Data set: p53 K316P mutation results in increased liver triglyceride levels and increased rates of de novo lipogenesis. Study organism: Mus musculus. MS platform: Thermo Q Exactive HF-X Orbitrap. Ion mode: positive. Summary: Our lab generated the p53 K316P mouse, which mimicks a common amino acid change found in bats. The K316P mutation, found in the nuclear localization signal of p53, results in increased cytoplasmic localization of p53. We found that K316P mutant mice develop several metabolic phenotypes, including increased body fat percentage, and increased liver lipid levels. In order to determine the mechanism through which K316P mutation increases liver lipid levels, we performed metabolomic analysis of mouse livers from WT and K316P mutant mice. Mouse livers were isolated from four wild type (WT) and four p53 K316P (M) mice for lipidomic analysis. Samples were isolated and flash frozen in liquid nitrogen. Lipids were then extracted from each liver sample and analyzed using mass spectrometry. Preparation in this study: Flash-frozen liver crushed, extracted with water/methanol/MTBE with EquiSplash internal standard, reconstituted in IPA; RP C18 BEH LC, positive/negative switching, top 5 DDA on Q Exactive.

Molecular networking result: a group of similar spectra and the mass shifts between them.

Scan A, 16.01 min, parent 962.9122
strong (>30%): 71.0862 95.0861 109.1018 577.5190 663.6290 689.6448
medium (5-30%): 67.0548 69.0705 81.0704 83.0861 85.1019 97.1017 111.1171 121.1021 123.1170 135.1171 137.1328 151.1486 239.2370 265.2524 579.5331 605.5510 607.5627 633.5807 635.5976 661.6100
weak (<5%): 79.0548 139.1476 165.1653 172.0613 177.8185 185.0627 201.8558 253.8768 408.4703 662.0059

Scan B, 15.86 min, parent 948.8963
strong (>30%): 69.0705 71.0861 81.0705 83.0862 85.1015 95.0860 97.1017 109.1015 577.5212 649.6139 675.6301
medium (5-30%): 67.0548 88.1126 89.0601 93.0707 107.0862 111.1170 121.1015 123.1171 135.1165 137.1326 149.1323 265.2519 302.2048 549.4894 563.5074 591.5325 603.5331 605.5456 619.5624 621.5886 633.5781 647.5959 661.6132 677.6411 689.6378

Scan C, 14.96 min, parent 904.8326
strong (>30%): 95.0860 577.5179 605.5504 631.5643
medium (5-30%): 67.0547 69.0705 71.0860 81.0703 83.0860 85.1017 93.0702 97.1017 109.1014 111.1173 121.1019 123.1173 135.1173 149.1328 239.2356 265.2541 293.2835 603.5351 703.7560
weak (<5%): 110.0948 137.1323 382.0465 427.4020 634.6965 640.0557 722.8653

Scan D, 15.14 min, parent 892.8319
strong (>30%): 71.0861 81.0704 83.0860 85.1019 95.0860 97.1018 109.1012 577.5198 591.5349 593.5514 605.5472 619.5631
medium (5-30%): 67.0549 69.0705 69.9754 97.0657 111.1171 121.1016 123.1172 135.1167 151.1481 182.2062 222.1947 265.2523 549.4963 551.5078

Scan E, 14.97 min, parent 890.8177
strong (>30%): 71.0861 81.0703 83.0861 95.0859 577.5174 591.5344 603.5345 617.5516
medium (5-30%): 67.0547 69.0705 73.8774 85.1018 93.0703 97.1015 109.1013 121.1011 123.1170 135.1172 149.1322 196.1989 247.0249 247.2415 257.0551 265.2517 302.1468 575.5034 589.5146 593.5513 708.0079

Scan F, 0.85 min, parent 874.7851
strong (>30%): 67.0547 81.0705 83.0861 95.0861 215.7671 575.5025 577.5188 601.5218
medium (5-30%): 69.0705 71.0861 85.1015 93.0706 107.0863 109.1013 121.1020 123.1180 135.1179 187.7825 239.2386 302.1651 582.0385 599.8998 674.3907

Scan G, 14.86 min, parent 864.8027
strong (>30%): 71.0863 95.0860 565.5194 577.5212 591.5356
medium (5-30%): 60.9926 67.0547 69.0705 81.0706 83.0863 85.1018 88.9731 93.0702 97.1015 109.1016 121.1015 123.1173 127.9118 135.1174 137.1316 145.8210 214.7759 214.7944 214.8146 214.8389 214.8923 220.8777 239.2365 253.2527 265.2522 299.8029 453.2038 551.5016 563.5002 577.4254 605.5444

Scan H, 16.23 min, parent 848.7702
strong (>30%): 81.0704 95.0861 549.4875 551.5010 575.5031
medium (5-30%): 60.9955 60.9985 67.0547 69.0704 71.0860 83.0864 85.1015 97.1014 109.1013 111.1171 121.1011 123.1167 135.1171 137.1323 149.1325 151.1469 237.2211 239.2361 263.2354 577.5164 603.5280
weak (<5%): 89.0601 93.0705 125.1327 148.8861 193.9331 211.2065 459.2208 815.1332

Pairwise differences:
A - C: 58.0796 (+C4H10)
C - D: 12.0007 (+C)
C - E: 14.0149 (+CH2)
C - G: 40.0300 (+C3H4)
C - H: 56.0624 (+C4H8)
B - C: 44.0637 (+C3H8)
C - F: 30.0475 (+C2H6)

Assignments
C: Lipid: TG 54:2 (C57H106O6, [M+NH4]+). Only the total of carbons and double bonds is known.
A: Lipid: TG 58:1 (C61H116O6, [M+NH4]+).
D: Best ion formula, uncertain: C56H110NO6+.
E: Assigned ions: 617.5516 C40H73O4+, 591.5344 C38H71O4+. [M+NH4]+ of TG 53:2, C56H104O6 (rule-based lipid annotation).
G: triacylglycerol; TG 51:1; C54H102O6; [M+NH4]+.
H: Likely formula C53H98O6 ([M+NH4]+, ion C53H102NO6+). Likely class: Glycerolipids.
B: Fragment formulas: 675.6301 C44H83O4+, 649.6139 C42H81O4+, 577.5212 C37H69O4+, 95.0860 C7H11+. The ion is C60H118NO6+. Likely class: Glycerolipids. Estimated probability 0.94.
F: Lipid: TG 52:3 (C55H100O6, [M+NH4]+). Sum composition; the individual chains are not resolved.
